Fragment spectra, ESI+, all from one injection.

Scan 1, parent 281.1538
MZ=81.0701|INT=493 C6H9+
MZ=93.0699|INT=407 C7H9+ (loss of C12H12O2)
MZ=95.0855|INT=651 C7H11+ (loss of C12H10O2)
MZ=105.0335|INT=781 C7H5O+ (loss of C12H16O)
MZ=107.0856|INT=501 C8H11+ (loss of C11H10O2)
MZ=109.1013|INT=537 C8H13+ (loss of C11H8O2)
MZ=119.0856|INT=464 C9H11+ (loss of C10H10O2)
MZ=121.1012|INT=458
MZ=123.1170|INT=354
MZ=135.1168|INT=414 C10H15+ (loss of C9H6O2)
MZ=175.0755|INT=10000 C11H11O2+ (loss of C8H10)
MZ=221.1330|INT=356
MZ=231.2107|INT=410
MZ=235.1122|INT=590 C17H15O+ (loss of C2H6O)
MZ=235.1482|INT=610 C18H19+ (loss of CH2O2)
MZ=249.1851|INT=417
MZ=263.1432|INT=9604 C19H19O+ (loss of H2O)
MZ=281.1541|INT=5552 C19H21O2+ (precursor)
Best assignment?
The ion is C19H21O2+. Estimated probability 0.99. Observed at 623 s.

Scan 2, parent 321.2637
MZ=81.0701|INT=2432 C6H9+
MZ=89.0598|INT=10000
MZ=93.0699|INT=2832 C7H9+
MZ=95.0856|INT=4492 C7H11+
MZ=107.0856|INT=3457 C8H11+
MZ=109.1013|INT=3025 C8H13+
MZ=119.0855|INT=3020 C9H11+
MZ=121.1013|INT=4543
MZ=123.0805|INT=2554 C8H11O+ (loss of C9H26O4)
MZ=133.0860|INT=3850
MZ=133.1013|INT=5400 C10H13+ (loss of C7H24O5)
MZ=135.1168|INT=2231 C10H15+ (loss of C7H22O5)
MZ=147.1169|INT=2795 C11H15+ (loss of C6H22O5)
MZ=151.1118|INT=4055 C10H15O+ (loss of C7H22O4)
MZ=159.1170|INT=2488 C12H15+ (loss of C5H22O5)
MZ=165.0910|INT=2477
MZ=285.2213|INT=2328
MZ=303.2321|INT=4897
Which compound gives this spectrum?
Ion C17H37O5+, likely [M+H]+ of C17H36O5; structure open. Estimated probability 0.98. Observed at 608 s.
Candidates for C17H36O5 [M+H]+, with the chance of each: 2-[2-[2-(2-nonoxyethoxy)ethoxy]ethoxy]ethanol, CCCCCCCCCOCCOCCOCCOCCO (0.18); not listed (0.82)

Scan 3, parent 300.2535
MZ=81.0700|INT=1064 C6H9+
MZ=93.0699|INT=649 C7H9+
MZ=95.0855|INT=795 C7H11+
MZ=97.0648|INT=611 C6H9O+
MZ=97.1012|INT=1165 C7H13+
MZ=100.0757|INT=467 C5H10NO+
MZ=109.1012|INT=5664 C8H13+ (loss of C9H21NO3)
MZ=111.1168|INT=1252 C8H15+ (loss of C9H19NO3)
MZ=121.1011|INT=1504
MZ=127.1117|INT=9585 C8H15O+ (loss of C9H19NO2)
MZ=139.1117|INT=4944 C9H15O+ (loss of C8H19NO2)
MZ=155.1067|INT=2749 C9H15O2+ (loss of C8H19NO)
MZ=156.1383|INT=10000 C9H18NO+ (loss of C8H16O2)
MZ=172.1332|INT=4324 C9H18NO2+ (loss of C8H16O)
MZ=173.1172|INT=4446 C9H17O3+ (loss of C8H17N)
MZ=174.1488|INT=1184 C9H20NO2+ (loss of C8H14O)
MZ=283.2267|INT=2114 C17H31O3+ (loss of NH3)
MZ=300.2527|INT=1683 C17H34NO3+ (precursor)
Annotation?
The ion is C17H34NO3+. Estimated probability 0.99. Observed at 606 s.

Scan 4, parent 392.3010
MZ=83.0857|INT=149
MZ=103.0754|INT=418 C5H11O2+
MZ=105.0335|INT=641 C7H5O+
MZ=109.1012|INT=528 C8H13+
MZ=113.0597|INT=152
MZ=127.0754|INT=260
MZ=135.0804|INT=196
MZ=137.0961|INT=204
MZ=155.1067|INT=169
MZ=163.0754|INT=1667 C10H11O2+
MZ=173.1175|INT=209
MZ=199.1329|INT=10000 C11H19O3+ (loss of C9H23NO3)
MZ=236.9910|INT=171
MZ=274.2011|INT=117
MZ=275.1852|INT=1055 C14H27O5+ (loss of C6H15NO)
MZ=311.2215|INT=133
What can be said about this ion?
Best ion formula, uncertain: C20H42NO6+. Estimated probability 0.85. Observed at 623 s.

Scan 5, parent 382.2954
MZ=81.0700|INT=221
MZ=85.0649|INT=156
MZ=91.0541|INT=141
MZ=93.0699|INT=203
MZ=95.0856|INT=500 C7H11+
MZ=107.0855|INT=239
MZ=109.1012|INT=1069 C8H13+
MZ=111.1167|INT=145
MZ=119.0855|INT=370
MZ=133.1013|INT=134
MZ=136.1121|INT=150
MZ=137.0962|INT=341
MZ=153.0911|INT=155
MZ=154.1227|INT=10000 C9H16NO+
MZ=172.1332|INT=7954 C9H18NO2+
MZ=175.1481|INT=211
MZ=186.1489|INT=502 C10H20NO2+ (loss of C12H20O2)
MZ=364.2849|INT=363
Identity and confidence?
The ion is C22H40NO4+. Estimated probability 0.99. Observed at 617 s.

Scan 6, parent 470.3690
MZ=81.0702|INT=1019 C6H9+
MZ=85.1014|INT=1830 C6H13+
MZ=89.0598|INT=10000 C4H9O2+
MZ=93.0699|INT=1027 C7H9+
MZ=95.0855|INT=1159 C7H11+
MZ=107.0856|INT=1704 C8H11+
MZ=109.1013|INT=1108 C8H13+
MZ=121.1014|INT=977
MZ=133.0861|INT=5698 C6H13O3+
MZ=133.1009|INT=1115 C10H13+
MZ=149.0963|INT=1165 C10H13O+
MZ=151.1122|INT=973 C10H15O+
MZ=154.1228|INT=2058 C9H16NO+
MZ=163.0754|INT=1262 C10H11O2+
MZ=167.1071|INT=977 C10H15O2+
MZ=177.1124|INT=1703 C8H17O4+
MZ=327.2019|INT=1102 C14H31O8+ (loss of C9H21N)
MZ=453.3423|INT=1754 C23H49O8+ (loss of NH3)
What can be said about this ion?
The ion is C23H52NO8+. Likely class: Organooxygen compounds. Estimated probability 1.00. Observed at 607 s.

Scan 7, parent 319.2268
MZ=81.0700|INT=997 C6H9+
MZ=93.0699|INT=1052 C7H9+
MZ=95.0856|INT=1310 C7H11+
MZ=97.0649|INT=1232 C6H9O+
MZ=107.0856|INT=2135 C8H11+
MZ=109.1013|INT=1229 C8H13+
MZ=113.0598|INT=988 C6H9O2+
MZ=119.0855|INT=982 C9H11+
MZ=121.1013|INT=1292
MZ=133.1013|INT=1153 C10H13+ (loss of C10H18O3)
MZ=147.1169|INT=1110 C11H15+ (loss of C9H16O3)
MZ=149.0962|INT=911 C10H13O+ (loss of C10H18O2)
MZ=151.1119|INT=1323 C10H15O+ (loss of C10H16O2)
MZ=233.1540|INT=2319 C15H21O2+ (loss of C5H10O)
MZ=261.1851|INT=10000 C17H25O2+ (loss of C3H6O)
MZ=283.2057|INT=877 C20H27O+ (loss of 2 H2O)
MZ=301.2155|INT=3254 C20H29O2+ (loss of H2O)
MZ=319.2244|INT=3521 C20H31O3+ (precursor)
Identity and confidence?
The ion is C20H31O3+. Estimated probability 1.00. Observed at 598 s.

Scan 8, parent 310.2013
MZ=81.0700|INT=1215 C6H9+
MZ=93.0699|INT=1255 C7H9+
MZ=95.0857|INT=1687 C7H11+
MZ=109.1012|INT=1467 C8H13+
MZ=114.0915|INT=1132
MZ=121.0648|INT=1636 C8H9O+ (loss of C9H19NO3)
MZ=126.0916|INT=1508
MZ=131.0856|INT=1698 C10H11+ (loss of C7H17NO4)
MZ=133.1012|INT=1138 C10H13+ (loss of C7H15NO4)
MZ=179.1433|INT=1285 C12H19O+ (loss of C5H9NO3)
MZ=191.1067|INT=1218 C12H15O2+ (loss of C5H13NO2)
MZ=257.1898|INT=2063
MZ=265.1444|INT=1889 C15H21O4+ (loss of C2H7N)
MZ=265.1801|INT=10000 C16H25O3+ (loss of CH3NO)
MZ=275.1650|INT=1058 C17H23O3+ (loss of H2O + NH3)
MZ=275.2008|INT=3279
MZ=292.2274|INT=6484
MZ=293.2113|INT=2205
Annotation?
The ion is C17H28NO4+. Estimated probability 0.91. Observed at 592 s.

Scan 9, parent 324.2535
MZ=81.0700|INT=419 C6H9+
MZ=83.0856|INT=859 C6H11+
MZ=84.0809|INT=164
MZ=93.0699|INT=171
MZ=95.0855|INT=636 C7H11+
MZ=96.0808|INT=747 C6H10N+
MZ=97.1012|INT=254
MZ=98.0965|INT=1562 C6H12N+
MZ=109.1012|INT=564 C8H13+
MZ=114.0914|INT=1349 C6H12NO+
MZ=126.0914|INT=2175 C7H12NO+ (loss of C12H22O2)
MZ=175.1482|INT=222
MZ=193.1587|INT=3882 C13H21O+ (loss of C6H13NO2)
MZ=266.0756|INT=162
MZ=278.2480|INT=913 C18H32NO+ (loss of CH2O2)
MZ=296.2586|INT=171
MZ=306.2429|INT=10000 C19H32NO2+ (loss of H2O)
MZ=324.2533|INT=1719 C19H34NO3+ (precursor)
Which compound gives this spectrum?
The ion is C19H34NO3+. Estimated probability 0.99. Observed at 606 s.

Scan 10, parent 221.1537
MZ=81.0701|INT=2725 C6H9+ (loss of C8H12O2)
MZ=93.0700|INT=2585 C7H9+ (loss of C7H12O2)
MZ=95.0492|INT=5146 C6H7O+ (loss of C8H14O)
MZ=95.0856|INT=3555 C7H11+ (loss of C7H10O2)
MZ=105.0699|INT=3208 C8H9+ (loss of C6H12O2)
MZ=107.0855|INT=2720 C8H11+ (loss of C6H10O2)
MZ=119.0856|INT=4688 C9H11+ (loss of C5H10O2)
MZ=121.1013|INT=2241
MZ=123.0805|INT=2334 C8H11O+ (loss of C6H10O)
MZ=133.1012|INT=3328 C10H13+ (loss of C4H8O2)
MZ=147.0806|INT=3835 C10H11O+ (loss of C4H10O)
MZ=147.1169|INT=2048 C11H15+ (loss of C3H6O2)
MZ=161.0963|INT=2986 C11H13O+ (loss of C3H8O)
MZ=161.1326|INT=7690 C12H17+ (loss of C2H4O2)
MZ=175.1485|INT=2542 C13H19+ (loss of CH2O2)
MZ=185.1327|INT=2100 C14H17+ (loss of 2 H2O)
MZ=203.1432|INT=4546 C14H19O+ (loss of H2O)
MZ=221.1538|INT=10000 C14H21O2+ (precursor)
Best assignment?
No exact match. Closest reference: Walleminone, C=C1CC(O)C(O)C(C)C(=O)CC2C1CC2(C)C ([M+H-H2O]+ 235.1693), shifted by -14.0157 (-CH2). That gives C14H21O2+. Treat the relationship as a lead only. Observed at 619 s.

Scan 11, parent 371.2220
MZ=95.0856|INT=920 C7H11+
MZ=107.0856|INT=953 C8H11+
MZ=121.1012|INT=835
MZ=133.0648|INT=1451 C9H9O+
MZ=149.0599|INT=1505 C9H9O2+
MZ=151.1118|INT=840 C10H15O+
MZ=175.1117|INT=1324 C12H15O+ (loss of C11H16O3)
MZ=255.1381|INT=4832 C17H19O2+ (loss of C6H12O2)
MZ=268.2637|INT=2485
MZ=269.1539|INT=1504 C18H21O2+ (loss of C5H10O2)
MZ=271.1330|INT=3384 C17H19O3+ (loss of C6H12O)
MZ=282.2792|INT=2859
MZ=297.1487|INT=5220 C19H21O3+ (loss of C4H10O)
MZ=311.2007|INT=2932 C21H27O2+ (loss of C2H4O2)
MZ=315.1596|INT=1625 C19H23O4+ (loss of C4H8)
MZ=335.2011|INT=1048 C23H27O2+ (loss of 2 H2O)
MZ=353.2116|INT=3237 C23H29O3+ (loss of H2O)
MZ=371.2217|INT=10000 C23H31O4+ (precursor)
Annotation?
The ion is C23H31O4+. Estimated probability 1.00. Observed at 595 s.

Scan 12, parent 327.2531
MZ=81.0701|INT=5371 C6H9+
MZ=85.1013|INT=9009 C6H13+
MZ=93.0699|INT=4023 C7H9+
MZ=95.0856|INT=8623 C7H11+
MZ=98.9842|INT=7363
MZ=107.0855|INT=3882 C8H11+
MZ=109.1012|INT=3433 C8H13+
MZ=113.0961|INT=10000 C7H13O+
MZ=121.1012|INT=7632
MZ=139.1118|INT=6050 C9H15O+ (loss of C10H20O3)
MZ=147.1168|INT=3455 C11H15+ (loss of C8H20O4)
MZ=149.0962|INT=3711 C10H13O+ (loss of C9H22O3)
MZ=165.1274|INT=3391 C11H17O+ (loss of C8H18O3)
MZ=183.1381|INT=3894 C11H19O2+ (loss of C8H16O2)
MZ=239.1181|INT=4111
MZ=277.2164|INT=9219 C18H29O2+ (loss of CH6O2)
MZ=309.2437|INT=5376
MZ=310.3105|INT=6855
Which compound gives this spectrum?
Ion C19H35O4+, likely [M+H]+ of C19H34O4; structure open. Likely class: Fatty Acyls. Estimated probability 0.93. Observed at 610 s.

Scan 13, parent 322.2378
MZ=81.0701|INT=4309 C6H9+
MZ=93.0699|INT=3090 C7H9+
MZ=95.0856|INT=4106 C7H11+
MZ=107.0856|INT=3246 C8H11+
MZ=109.1013|INT=2851 C8H13+
MZ=119.0855|INT=2153 C9H11+
MZ=121.1013|INT=4831
MZ=133.1013|INT=3270 C10H13+ (loss of C9H19NO3)
MZ=135.1169|INT=3069 C10H15+ (loss of C9H17NO3)
MZ=147.1170|INT=2098 C11H15+ (loss of C8H17NO3)
MZ=149.0963|INT=1989 C10H13O+ (loss of C9H19NO2)
MZ=171.1381|INT=2139 C10H19O2+ (loss of C9H13NO)
MZ=199.1693|INT=10000 C12H23O2+ (loss of C7H9NO)
MZ=273.1848|INT=2583 C18H25O2+ (loss of CH7NO)
MZ=277.2161|INT=2060 C18H29O2+ (loss of CH3NO)
MZ=287.2008|INT=3956 C19H27O2+ (loss of H2O + NH3)
MZ=290.2104|INT=7836
MZ=305.2113|INT=2973 C19H29O3+ (loss of NH3)
Annotation?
The ion is C19H32NO3+. Estimated probability 1.00. Observed at 599 s.

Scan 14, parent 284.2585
MZ=81.0700|INT=9120 C6H9+
MZ=83.0856|INT=4822 C6H11+
MZ=93.0699|INT=1841 C7H9+ (loss of C10H25NO2)
MZ=95.0855|INT=6347 C7H11+ (loss of C10H23NO2)
MZ=97.1012|INT=4485 C7H13+ (loss of C10H21NO2)
MZ=109.1012|INT=5741 C8H13+ (loss of C9H21NO2)
MZ=111.1169|INT=2431 C8H15+ (loss of C9H19NO2)
MZ=123.1168|INT=5759 C9H15+ (loss of C8H19NO2)
MZ=133.1012|INT=2176 C10H13+ (loss of C7H21NO2)
MZ=135.1168|INT=1621 C10H15+ (loss of C7H19NO2)
MZ=141.1274|INT=10000 C9H17O+ (loss of C8H17NO)
MZ=161.1325|INT=1706
MZ=221.2265|INT=1834 C16H29+ (loss of CH5NO2)
MZ=231.2108|INT=6522 C17H27+ (loss of 2 H2O + NH3)
MZ=239.2369|INT=1921 C16H31O+ (loss of CH3NO)
MZ=249.2214|INT=5621 C17H29O+ (loss of H2O + NH3)
MZ=267.2319|INT=4171 C17H31O2+ (loss of NH3)
MZ=284.2596|INT=4723 C17H34NO2+ (precursor)
Identity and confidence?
The ion is C17H34NO2+. Estimated probability 1.00. Observed at 620 s.

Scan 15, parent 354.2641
MZ=81.0701|INT=803 C6H9+
MZ=95.0855|INT=2253 C7H11+
MZ=97.1012|INT=856 C7H13+
MZ=107.0855|INT=598 C8H11+
MZ=109.1012|INT=788 C8H13+
MZ=133.1012|INT=1329 C10H13+
MZ=140.1070|INT=10000
MZ=147.1169|INT=1200 C11H15+
MZ=154.1227|INT=730 C9H16NO+
MZ=158.1177|INT=6440 C8H16NO2+ (loss of C12H20O2)
MZ=172.1334|INT=647 C9H18NO2+ (loss of C11H18O2)
MZ=173.1326|INT=2267 C13H17+ (loss of C7H19NO4)
MZ=191.1431|INT=1086 C13H19O+ (loss of C7H17NO3)
MZ=200.1646|INT=782 C11H22NO2+ (loss of C9H14O2)
MZ=255.2108|INT=1268 C19H27+ (loss of CH9NO4)
MZ=273.2214|INT=9766 C19H29O+ (loss of CH7NO3)
MZ=319.2261|INT=1147 C20H31O3+ (loss of H2O + NH3)
MZ=336.2367|INT=679
What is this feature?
The ion is C20H36NO4+. Estimated probability 0.99. Observed at 592 s.

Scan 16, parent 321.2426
MZ=81.0701|INT=2335 C6H9+
MZ=93.0700|INT=3066 C7H9+
MZ=95.0856|INT=3547 C7H11+
MZ=107.0856|INT=4805 C8H11+
MZ=109.1013|INT=4597 C8H13+
MZ=119.0857|INT=1973 C9H11+
MZ=121.1012|INT=4407
MZ=123.1168|INT=4539 C9H15+ (loss of C11H18O3)
MZ=133.1012|INT=3081 C10H13+ (loss of C10H20O3)
MZ=135.1168|INT=2289 C10H15+ (loss of C10H18O3)
MZ=147.1169|INT=2250 C11H15+ (loss of C9H18O3)
MZ=149.1326|INT=10000 C11H17+ (loss of C9H16O3)
MZ=159.1170|INT=1658 C12H15+ (loss of C8H18O3)
MZ=175.1481|INT=2366 C13H19+ (loss of C7H14O3)
MZ=285.2212|INT=2793 C20H29O+ (loss of 2 H2O)
MZ=289.1803|INT=3643
MZ=303.2315|INT=7471 C20H31O2+ (loss of H2O)
MZ=321.2428|INT=1924 C20H33O3+ (precursor)
Identity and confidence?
Ion C20H33O3+, likely [M+H]+ of C20H32O3; structure open. Likely class: Prenol lipids. Estimated probability 0.83. Observed at 620 s.

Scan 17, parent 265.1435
MZ=79.0544|INT=1128 C6H7+ (loss of C9H14O4)
MZ=107.0491|INT=7021 C7H7O+ (loss of C8H14O3)
MZ=107.0854|INT=269
MZ=145.1011|INT=529 C11H13+ (loss of C4H8O4)
MZ=149.0597|INT=709 C9H9O2+ (loss of C6H12O2)
MZ=159.0440|INT=1335
MZ=159.0803|INT=338
MZ=159.1168|INT=892 C12H15+ (loss of C3H6O4)
MZ=173.0961|INT=476 C12H13O+ (loss of C3H8O3)
MZ=177.0546|INT=8604 C10H9O3+ (loss of C5H12O)
MZ=177.1271|INT=471 C12H17O+ (loss of C3H4O3)
MZ=187.1116|INT=1752 C13H15O+ (loss of C2H6O3)
MZ=191.1064|INT=312
MZ=205.1222|INT=4512 C13H17O2+ (loss of C2H4O2)
MZ=215.1067|INT=1515 C14H15O2+ (loss of CH6O2)
MZ=233.1172|INT=4121 C14H17O3+ (loss of CH4O)
MZ=235.1327|INT=541 C14H19O3+ (loss of CH2O)
MZ=265.1433|INT=10000 C15H21O4+ (precursor)
Which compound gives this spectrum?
The ion is C15H21O4+. Estimated probability 1.00. Observed at 594 s.

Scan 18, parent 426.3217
MZ=81.0701|INT=2322 C6H9+
MZ=85.0650|INT=2309 C5H9O+
MZ=93.0699|INT=2759 C7H9+
MZ=95.0856|INT=3118 C7H11+
MZ=107.0856|INT=3379 C8H11+
MZ=109.0649|INT=2444 C7H9O+
MZ=121.1013|INT=2213
MZ=149.0963|INT=2187 C10H13O+
MZ=163.0756|INT=3388 C10H11O2+
MZ=167.1067|INT=2268 C10H15O2+
MZ=168.1382|INT=4707 C10H18NO+
MZ=182.1540|INT=10000 C11H20NO+
MZ=186.1488|INT=2149 C10H20NO2+
MZ=200.1646|INT=4790 C11H22NO2+
MZ=210.1854|INT=5510 C13H24NO+
MZ=228.1962|INT=2094 C13H26NO2+ (loss of C11H18O3)
MZ=252.9722|INT=3533
MZ=408.3150|INT=3209
Annotation?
The ion is C24H44NO5+. Estimated probability 0.91. Observed at 595 s.

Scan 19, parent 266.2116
MZ=79.0545|INT=791 C6H7+ (loss of C10H21NO2)
MZ=81.0701|INT=230
MZ=85.0649|INT=153
MZ=93.0699|INT=1569 C7H9+ (loss of C9H19NO2)
MZ=95.0856|INT=323
MZ=96.0808|INT=324
MZ=98.0964|INT=456 C6H12N+ (loss of C10H16O2)
MZ=114.0914|INT=674 C6H12NO+ (loss of C10H16O)
MZ=121.1012|INT=4058
MZ=126.0914|INT=1426 C7H12NO+ (loss of C9H16O)
MZ=153.1275|INT=10000 C10H17O+ (loss of C6H11NO)
MZ=189.1275|INT=164
MZ=196.0602|INT=119
MZ=224.0922|INT=184
MZ=234.0916|INT=242
MZ=234.1853|INT=3848 C15H24NO+ (loss of CH4O)
MZ=249.1856|INT=136
MZ=266.2116|INT=6987 C16H28NO2+ (precursor)
What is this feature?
The ion is C16H28NO2+. Estimated probability 0.97. Observed at 590 s.

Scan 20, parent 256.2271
MZ=81.0701|INT=6660 C6H9+ (loss of C9H21NO2)
MZ=83.0857|INT=4766 C6H11+ (loss of C9H19NO2)
MZ=95.0856|INT=10000 C7H11+ (loss of C8H19NO2)
MZ=97.1012|INT=6685 C7H13+ (loss of C8H17NO2)
MZ=107.0856|INT=1578 C8H11+ (loss of C7H19NO2)
MZ=109.1012|INT=5093 C8H13+ (loss of C7H17NO2)
MZ=111.1169|INT=2739 C8H15+ (loss of C7H15NO2)
MZ=119.0856|INT=1400 C9H11+ (loss of C6H19NO2)
MZ=121.1012|INT=4058
MZ=123.1168|INT=2910 C9H15+ (loss of C6H15NO2)
MZ=133.1012|INT=2401 C10H13+ (loss of C5H17NO2)
MZ=135.1168|INT=1422 C10H15+ (loss of C5H15NO2)
MZ=137.1325|INT=1630 C10H17+ (loss of C5H13NO2)
MZ=139.1118|INT=1934 C9H15O+ (loss of C6H15NO)
MZ=147.1169|INT=2437
MZ=203.1796|INT=6064 C15H23+ (loss of 2 H2O + NH3)
MZ=221.1902|INT=3796 C15H25O+ (loss of H2O + NH3)
MZ=256.2274|INT=2751 C15H30NO2+ (precursor)
Annotation?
The ion is C15H30NO2+. Estimated probability 0.99. Observed at 612 s.

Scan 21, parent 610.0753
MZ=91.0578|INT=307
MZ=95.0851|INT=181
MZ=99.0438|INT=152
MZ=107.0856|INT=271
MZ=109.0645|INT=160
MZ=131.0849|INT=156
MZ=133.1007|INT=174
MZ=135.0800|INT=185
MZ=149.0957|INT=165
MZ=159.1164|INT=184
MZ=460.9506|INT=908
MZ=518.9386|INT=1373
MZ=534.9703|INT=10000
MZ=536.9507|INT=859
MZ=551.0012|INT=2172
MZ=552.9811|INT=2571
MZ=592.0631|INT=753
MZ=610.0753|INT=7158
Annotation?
Not annotated. Observed at 589 s.

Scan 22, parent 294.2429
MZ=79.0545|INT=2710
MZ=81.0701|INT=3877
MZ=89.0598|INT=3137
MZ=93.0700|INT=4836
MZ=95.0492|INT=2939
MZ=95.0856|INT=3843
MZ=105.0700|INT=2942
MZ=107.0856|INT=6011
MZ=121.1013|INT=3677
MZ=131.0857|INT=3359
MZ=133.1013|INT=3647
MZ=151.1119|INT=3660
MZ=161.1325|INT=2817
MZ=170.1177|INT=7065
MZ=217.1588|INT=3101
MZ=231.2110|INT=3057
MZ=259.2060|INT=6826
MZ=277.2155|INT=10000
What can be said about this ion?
Not annotated. Observed at 612 s.

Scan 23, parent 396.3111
MZ=81.0701|INT=598 C6H9+
MZ=89.0598|INT=661
MZ=93.0699|INT=496 C7H9+
MZ=95.0856|INT=723 C7H11+
MZ=107.0856|INT=560 C8H11+
MZ=109.1012|INT=1008 C8H13+
MZ=119.0856|INT=438 C9H11+
MZ=121.1012|INT=484
MZ=133.0859|INT=391
MZ=154.1227|INT=4836 C9H16NO+
MZ=172.1333|INT=6582 C9H18NO2+
MZ=186.1490|INT=467 C10H20NO2+
MZ=311.2368|INT=657 C22H31O+ (loss of CH11NO3)
MZ=328.2637|INT=2097 C22H34NO+ (loss of CH8O3)
MZ=329.2477|INT=1678 C22H33O2+ (loss of CH9NO2)
MZ=346.2743|INT=7876 C22H36NO2+ (loss of CH6O2)
MZ=364.2848|INT=10000 C22H38NO3+ (loss of CH4O)
MZ=396.3111|INT=2925 C23H42NO4+ (precursor)
What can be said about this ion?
The ion is C23H42NO4+. Estimated probability 0.99. Observed at 617 s.

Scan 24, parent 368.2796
MZ=81.0701|INT=3831 C6H9+
MZ=91.0543|INT=1666 C7H7+
MZ=93.0700|INT=2060 C7H9+
MZ=95.0856|INT=4193 C7H11+
MZ=107.0855|INT=2427 C8H11+
MZ=109.1012|INT=2504 C8H13+
MZ=119.0856|INT=1552 C9H11+
MZ=121.1013|INT=1834
MZ=123.1168|INT=1490 C9H15+
MZ=153.0913|INT=1775 C9H13O2+
MZ=154.1226|INT=2368 C9H16NO+
MZ=168.1384|INT=10000 C10H18NO+
MZ=172.1697|INT=2501 C10H22NO+ (loss of C11H16O3)
MZ=186.1490|INT=9246 C10H20NO2+ (loss of C11H18O2)
MZ=196.1697|INT=3580 C12H22NO+ (loss of C9H16O3)
MZ=210.1855|INT=1549 C13H24NO+ (loss of C8H14O3)
MZ=214.1805|INT=1898 C12H24NO2+ (loss of C9H14O2)
MZ=350.2683|INT=1895 C21H36NO3+ (loss of H2O)
What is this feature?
The ion is C21H38NO4+. Estimated probability 0.99. Observed at 600 s.

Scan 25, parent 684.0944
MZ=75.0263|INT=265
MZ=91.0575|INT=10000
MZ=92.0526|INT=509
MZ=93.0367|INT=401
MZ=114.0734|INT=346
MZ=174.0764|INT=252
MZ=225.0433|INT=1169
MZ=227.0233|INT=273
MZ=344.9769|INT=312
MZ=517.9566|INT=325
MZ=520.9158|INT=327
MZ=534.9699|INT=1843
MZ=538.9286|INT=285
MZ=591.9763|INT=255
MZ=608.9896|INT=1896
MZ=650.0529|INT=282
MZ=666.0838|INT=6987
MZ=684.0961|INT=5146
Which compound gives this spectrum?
No confident match or formula. Observed at 614 s.

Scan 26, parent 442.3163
MZ=93.0699|INT=1483 C7H9+
MZ=95.0492|INT=1952 C6H7O+
MZ=99.0805|INT=1978 C6H11O+
MZ=105.0335|INT=2778 C7H5O+
MZ=107.0856|INT=2859 C8H11+
MZ=109.1012|INT=1721 C8H13+
MZ=111.0805|INT=1857 C7H11O+
MZ=121.1013|INT=2280
MZ=125.0962|INT=10000 C8H13O+
MZ=127.0754|INT=2170 C7H11O2+
MZ=143.1068|INT=4641 C8H15O2+
MZ=155.1067|INT=1556 C9H15O2+
MZ=163.0755|INT=9976 C10H11O2+
MZ=167.1068|INT=1801 C10H15O2+
MZ=173.1176|INT=1547 C9H17O3+
MZ=175.1482|INT=1383 C13H19+
MZ=235.1694|INT=5137 C15H23O2+
MZ=253.1799|INT=2358 C15H25O3+ (loss of C9H19NO3)
Annotation?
Ion C24H44NO6+, likely [M+NH4]+ of C24H40O6; structure open. Estimated probability 0.98. Observed at 617 s.

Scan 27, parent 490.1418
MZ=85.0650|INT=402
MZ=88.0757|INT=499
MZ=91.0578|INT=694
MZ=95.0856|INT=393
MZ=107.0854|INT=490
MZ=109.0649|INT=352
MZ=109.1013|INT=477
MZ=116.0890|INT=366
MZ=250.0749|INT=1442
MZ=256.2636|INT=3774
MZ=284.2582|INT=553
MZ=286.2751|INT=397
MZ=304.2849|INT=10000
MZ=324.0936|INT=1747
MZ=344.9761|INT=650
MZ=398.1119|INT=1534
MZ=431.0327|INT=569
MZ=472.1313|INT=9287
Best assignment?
No annotation. Observed at 590 s.

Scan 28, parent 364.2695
MZ=85.0649|INT=1912 C5H9O+
MZ=95.0491|INT=2081 C6H7O+
MZ=95.0855|INT=837 C7H11+
MZ=97.0648|INT=767 C6H9O+
MZ=107.0855|INT=873 C8H11+
MZ=112.0757|INT=1055
MZ=113.0597|INT=5479 C6H9O2+
MZ=127.0753|INT=10000 C7H11O2+
MZ=131.0703|INT=1483 C6H11O3+
MZ=135.1168|INT=3379 C10H15+
MZ=145.0860|INT=1913 C7H13O3+
MZ=153.1274|INT=5801 C10H17O+
MZ=171.1380|INT=5073 C10H19O2+ (loss of C8H19NO4)
MZ=237.1850|INT=1478 C15H25O2+ (loss of C3H13NO4)
MZ=265.1799|INT=3533 C16H25O3+ (loss of C2H13NO3)
MZ=283.1905|INT=6997 C16H27O4+ (loss of C2H11NO2)
MZ=297.2062|INT=1009 C17H29O4+ (loss of CH9NO2)
MZ=300.2170|INT=1438 C16H30NO4+ (loss of C2H8O2)
Which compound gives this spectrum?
Ion C18H38NO6+, likely [M+NH4]+ of C18H34O6; structure open. Estimated probability 0.98. Observed at 593 s.

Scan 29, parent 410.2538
MZ=79.0544|INT=592 C6H7+
MZ=81.0701|INT=7402 C6H9+
MZ=93.0700|INT=1466 C7H9+
MZ=95.0492|INT=736 C6H7O+
MZ=95.0855|INT=827 C7H11+
MZ=105.0335|INT=1797 C7H5O+
MZ=105.0700|INT=577 C8H9+
MZ=107.0856|INT=10000 C8H11+
MZ=109.1013|INT=1516 C8H13+
MZ=113.0961|INT=6191 C7H13O+
MZ=123.1169|INT=2056 C9H15+
MZ=133.1013|INT=2013 C10H13+
MZ=149.0598|INT=9180 C9H9O2+
MZ=151.1118|INT=8281 C10H15O+
MZ=183.1382|INT=543 C11H19O2+
MZ=199.1692|INT=1617 C12H23O2+
MZ=211.0964|INT=629 C11H15O4+ (loss of C11H21NO2)
MZ=392.3339|INT=843
Which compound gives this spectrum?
Ion C22H36NO6+, likely [M+NH4]+ of C22H32O6; structure open. Estimated probability 0.95. Observed at 600 s.

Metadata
Source given for the study: environmental samples
Instrument: Q Exactive
Study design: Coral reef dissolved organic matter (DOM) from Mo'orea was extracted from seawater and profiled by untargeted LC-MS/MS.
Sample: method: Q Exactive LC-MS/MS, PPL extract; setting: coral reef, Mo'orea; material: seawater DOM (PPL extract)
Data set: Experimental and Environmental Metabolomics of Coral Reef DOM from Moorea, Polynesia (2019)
